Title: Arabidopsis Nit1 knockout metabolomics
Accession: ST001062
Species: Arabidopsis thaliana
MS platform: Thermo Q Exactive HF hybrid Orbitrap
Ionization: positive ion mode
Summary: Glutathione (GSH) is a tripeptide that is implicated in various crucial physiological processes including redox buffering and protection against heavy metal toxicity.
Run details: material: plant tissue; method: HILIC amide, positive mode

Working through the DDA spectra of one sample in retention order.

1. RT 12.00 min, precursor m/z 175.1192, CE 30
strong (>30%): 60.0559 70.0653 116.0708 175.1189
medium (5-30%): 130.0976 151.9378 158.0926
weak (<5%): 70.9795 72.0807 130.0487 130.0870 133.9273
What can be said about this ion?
Neutral formula C6H14N4O2 ([M+H]+); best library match Arginine, SMILES NC(N)=NCCCC(N)C(=O)O.
Peaks:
- 70.0653 C4H8N+
- 116.0708 C5H10NO2+ from *CCCC(N)C(=O)O
- 130.0976 C5H12N3O+
- 158.0926 C6H12N3O2+
- 175.1189 C6H15N4O2+ precursor

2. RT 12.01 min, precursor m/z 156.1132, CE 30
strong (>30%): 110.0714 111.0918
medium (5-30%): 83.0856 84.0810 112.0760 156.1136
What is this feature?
The ion is C7H14N3O+. Estimated probability 0.97.
Peaks:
- 83.0856 C6H11+
- 84.0810 C5H10N+
- 110.0714 C5H8N3+
- 111.0918 C6H11N2+
- 156.1136 C7H14N3O+ precursor

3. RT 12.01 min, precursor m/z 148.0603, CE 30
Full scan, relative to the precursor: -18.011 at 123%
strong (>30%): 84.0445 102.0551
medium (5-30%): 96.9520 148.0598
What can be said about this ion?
The ion is C5H10NO4+. Estimated probability 0.92.
Candidates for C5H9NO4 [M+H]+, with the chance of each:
- 41% glutamic acid, NC(CCC(=O)O)C(=O)O
- 3% threo-beta-Methylaspartic acid, CC(C(=O)O)C(N)C(=O)O
- 56% not listed
Peaks:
- 84.0445 C4H6NO+
- 102.0551 C4H8NO2+
- 148.0598 C5H10NO4+ precursor

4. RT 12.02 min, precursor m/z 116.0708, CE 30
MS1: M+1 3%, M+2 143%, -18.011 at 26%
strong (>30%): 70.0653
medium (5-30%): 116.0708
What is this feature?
The ion is C5H10NO2+. Likely class: Carboxylic acids and derivatives. Possibly formed in the source. Estimated probability 1.00.
Peaks:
- 70.0653 C4H8N+
- 116.0708 C5H10NO2+ precursor

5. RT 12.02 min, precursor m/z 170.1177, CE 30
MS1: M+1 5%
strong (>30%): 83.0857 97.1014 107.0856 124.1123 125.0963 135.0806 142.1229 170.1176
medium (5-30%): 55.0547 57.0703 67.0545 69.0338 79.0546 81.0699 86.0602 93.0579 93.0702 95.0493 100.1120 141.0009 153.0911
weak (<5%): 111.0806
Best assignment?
The ion is C9H16NO2+. Estimated probability 1.00.
Peaks:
- 55.0547 C4H7+
- 57.0703 C4H9+
- 67.0545 C5H7+
- 69.0338 C4H5O+
- 79.0546 C6H7+
- 81.0699 C6H9+
- 83.0857 C6H11+
- 86.0602 C4H8NO+
- 93.0702 C7H9+
- 95.0493 C6H7O+
- 97.1014 C7H13+
- 100.1120 C6H14N+
- 107.0856 C8H11+
- 111.0806 C7H11O+
- 124.1123 C8H14N+
- 125.0963 C8H13O+
- 135.0806 C9H11O+
- 142.1229 C8H16NO+
- 153.0911 C9H13O2+
- 170.1176 C9H16NO2+ precursor
